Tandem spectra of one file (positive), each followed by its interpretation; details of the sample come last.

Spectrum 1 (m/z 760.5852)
# 50-100%
184.074 [C5H15NO4P+]
# 10-50%
760.580, 104.108 [C5H14NO+]
# 0-10%
600.480 [C34H67NO5P+ (C8H16O3 lost)], 520.820, 347.198 [C17H32O5P+], 422.920, 182.952, 367.017, 758.603, 318.839, 446.016, 613.936, 174.937, 213.051, 450.197, 526.880, 732.315, 757.305, 313.279, 652.306, 709.672, 167.071 [C9H11O3+], 296.949, 701.635, 196.878, 227.991 [C4H7NO8P+], 432.383, 717.040, 723.310, 210.898, 475.876, 216.969, 419.778, 545.905, 99.989
What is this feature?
Fragments are those of a phosphatidylcholine. Mass fits PC 34:1, C42H82NO8P, as [M+H]+. Elutes at 8.2 min.

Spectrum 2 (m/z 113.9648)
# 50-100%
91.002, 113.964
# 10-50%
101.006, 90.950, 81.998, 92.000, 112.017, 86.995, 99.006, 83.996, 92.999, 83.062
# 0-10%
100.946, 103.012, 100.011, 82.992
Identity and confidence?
Not annotated. Elutes at 8.3 min.

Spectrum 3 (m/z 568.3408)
# 50-100%
568.340 [precursor], 184.075 [C5H15NO4P+]
# 10-50%
104.107 [C5H14NO+], 125.001 [C2H6O4P+], 105.112, 185.077, 566.315
# 0-10%
86.099, 551.336, 502.242, 133.973, 251.124, 457.216, 377.996, 507.251, 394.295, 426.914, 429.495, 166.064 [C5H13NO3P+], 160.991, 424.995, 190.903, 530.904, 157.111, 128.954, 361.047, 450.094, 487.231, 167.112, 267.086, 305.131 [C17H22O3P+], 531.334, 309.156, 316.943, 508.254, 375.053
Best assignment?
lysophosphatidylcholine; LPC 22:6; C30H50NO7P; [M+H]+. The chain is known only by its carbons and double bonds. Elutes at 8.2 min.

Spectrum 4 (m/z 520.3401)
# 50-100%
520.343 [precursor], 184.075 [C5H15NO4P+]
# 10-50%
104.108 [C5H14NO+], 518.329, 498.522, 392.460, 507.507, 292.942, 313.278, 458.875, 303.002, 501.951, 220.063, 280.972, 314.275, 177.088, 228.871, 453.083, 500.493, 95.086 [C7H11+], 321.863, 384.859, 479.418, 488.266, 182.905, 229.868, 373.909, 241.076, 297.181, 402.477, 451.941, 461.007, 123.046, 161.919
# 0-10%
241.042, 435.825
Annotation?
LPC 18:2, C26H50NO7P, [M+H]+; lysophosphatidylcholine by its class-specific fragments. The chain is known only by its carbons and double bonds. Elutes at 8.3 min.

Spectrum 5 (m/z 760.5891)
# 50-100%
184.075 [C5H15NO4P+]
# 10-50%
760.579
# 0-10%
541.420, 669.645, 758.759, 83.053, 573.916, 124.997, 506.980, 180.960, 219.082 [C16H11O+], 440.895, 665.757, 743.168, 473.104, 568.826, 288.846, 164.941, 721.862, 129.057, 142.026, 393.294, 555.114, 411.830, 524.370, 391.019, 434.652, 449.138, 609.677, 286.003, 310.927, 621.135, 693.985, 104.107 [C5H14NO+], 737.937, 141.091
Identity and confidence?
PC 34:1, C42H82NO8P, [M+H]+; phosphatidylcholine by its class-specific fragments. Only the total of carbons and double bonds is known. Elutes at 8.3 min.

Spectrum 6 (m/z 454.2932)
# 50-100%
313.276 [C19H37O3+ (C2H8NO4P lost)]
# 10-50%
436.284 [C21H43NO6P+ (H2O lost)], 123.039, 415.250, 446.366, 291.993, 213.044, 393.297, 119.086 [C9H11+], 216.069, 342.033, 133.096, 369.228, 89.062, 239.083, 371.156, 155.006, 212.009, 223.090, 283.284, 288.056, 401.675, 406.995, 102.070, 357.659, 435.711, 450.961, 161.051, 138.100, 316.089, 447.216, 108.059, 306.974, 339.118, 366.966, 424.930
Annotation?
LPE 16:0, C21H44NO7P, [M+H]+; lysophosphatidylethanolamine by its class-specific fragments. Branching and the place of the chain on the backbone are not determined. Elutes at 8.3 min.

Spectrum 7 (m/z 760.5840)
# 50-100%
184.074 [C5H15NO4P+]
# 10-50%
760.586 [precursor], 393.296, 758.559
# 0-10%
666.401, 737.947, 563.166, 298.149, 312.061, 350.974, 622.397, 725.004, 758.360, 200.949, 134.930, 707.068, 721.928, 190.120, 330.194, 499.470, 511.166, 544.811, 675.171, 128.953, 503.854, 282.978, 491.921, 565.578, 245.136, 459.193, 245.071, 546.060, 592.952, 314.861, 400.266, 406.744
Annotation?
PC 34:1, C42H82NO8P, [M+H]+; phosphatidylcholine by its class-specific fragments. Only the total of carbons and double bonds is known. Elutes at 8.3 min.

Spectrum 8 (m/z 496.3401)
# 50-100%
184.074 [C5H15NO4P+]
# 10-50%
496.341 [precursor]
# 0-10%
185.077, 125.000, 86.098, 478.332
What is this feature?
Composition C24H51NO7P+; not identified further. Likely class: Glycerophospholipids. Elutes at 8.2 min.

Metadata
Organism: Mus musculus
Instrument: maXis 4G
Dose: 10x dilution
Material: portal vein blood plasma
Setting: specific-pathogen-free
Extract: methanol
Dataset: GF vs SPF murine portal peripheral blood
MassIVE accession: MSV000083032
